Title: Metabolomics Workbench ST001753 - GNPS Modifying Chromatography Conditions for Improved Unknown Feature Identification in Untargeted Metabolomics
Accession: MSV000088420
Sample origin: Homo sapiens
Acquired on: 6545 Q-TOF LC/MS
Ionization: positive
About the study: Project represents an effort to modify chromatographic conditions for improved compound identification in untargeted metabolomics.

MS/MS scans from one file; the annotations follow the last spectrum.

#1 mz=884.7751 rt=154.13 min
dominant: 884.7692 [C56H102NO6+ precursor] | minor: 587.4975	599.5060 | trace: 55.0536 [C4H7+]	133.1013 [C10H13+]	243.2059	303.2597	325.2625	336.9203	362.9164	369.2844	585.4918	586.3085	587.1091	588.5071 [C38H68O4+•]	588.5756	589.5155 [C38H69O4+]	590.5157 [C37H68NO4+]	600.5001 [C38H66NO4+]	601.5133	617.5024	628.5218	634.8706	745.4400	755.6063	767.1669	769.6273	784.3569	825.0540	849.7343 [C56H97O5+ (H2O + NH3 lost)]	867.7362	868.7438
#2 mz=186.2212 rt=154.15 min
dominant: 186.2209 [C12H28N+ precursor] | major: 57.0700 [C4H9+ (C8H19N lost)]	130.1595 [C8H20N+ (C4H8 lost)] | minor: 41.0390 [C3H5+ (C9H23N lost)]	74.0963 [C4H12N+ (C8H16 lost)] | trace: 55.0539 [C4H7+ (C8H21N lost)]	62.0371	82.0649	86.0968 [C5H12N+ (C7H16 lost)]	86.1216	96.9387	97.9428	101.9654	128.1423 [C8H18N+ (C4H10 lost)]	130.9087	131.1578
#3 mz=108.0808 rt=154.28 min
dominant: 108.0804 [C7H10N+ precursor] | minor: 67.0542 [C5H7+ (C2H3N lost)] | trace: 41.0388 [C3H5+ (C4H5N lost)]	42.0330 [C2H4N+ (C5H6 lost)]	53.0375	55.0412	65.0384 [C5H5+ (C2H5N lost)]	80.0496 [C5H6N+ (C2H4 lost)]	92.0490 [C6H6N+ (CH4 lost)]	93.0568 [C6H7N+•]	106.0639
#4 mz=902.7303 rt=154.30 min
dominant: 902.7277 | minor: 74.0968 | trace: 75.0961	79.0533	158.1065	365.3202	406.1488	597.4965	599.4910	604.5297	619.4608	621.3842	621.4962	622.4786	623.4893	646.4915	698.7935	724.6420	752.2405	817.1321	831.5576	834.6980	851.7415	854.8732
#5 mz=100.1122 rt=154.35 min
dominant: 44.0501 [C2H6N+ (C4H8 lost)] | major: 55.0548 [C4H7+ (C2H7N lost)]	72.0807 [C4H10N+ (C2H4 lost)] | minor: 55.9347	58.0292	58.0646 [C3H8N+ (C3H6 lost)]	71.9303	72.9367	100.1116 [C6H14N+ precursor] | trace: 41.0384	55.0180	56.0506	58.9594	69.0315	70.0644 [C4H8N+ (C2H6 lost)]	83.0867

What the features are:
1 (884.7751): triacylglycerol; TG 53:5; C56H98O6; [M+NH4]+.
2 (186.2212): Composition C12H28N+; not identified further. Likely class: Organonitrogen compounds. Estimated probability 1.00.
3 (108.0808): [M+H]+, C7H9N, Cc1cccc(C)n1, 2,6-Dimethylpyridine [level 2]. Compound class: Organoheterocyclic compounds / Pyridines and derivatives.
4 (902.7303): No confident match or formula.
5 (100.1122): C6H14N+; most likely C6H13N as [M+H]+. No structure assigned. Estimated probability 0.97.
Candidates for C6H13N [M+H]+, with the chance of each: CC1CCCCN1: 0.13 | Cyclohexylamine, NC1CCCCC1: 0.06 | 2,5-dimethylpyrrolidine, CC1CCC(C)N1: 0.03 | something else: 0.78
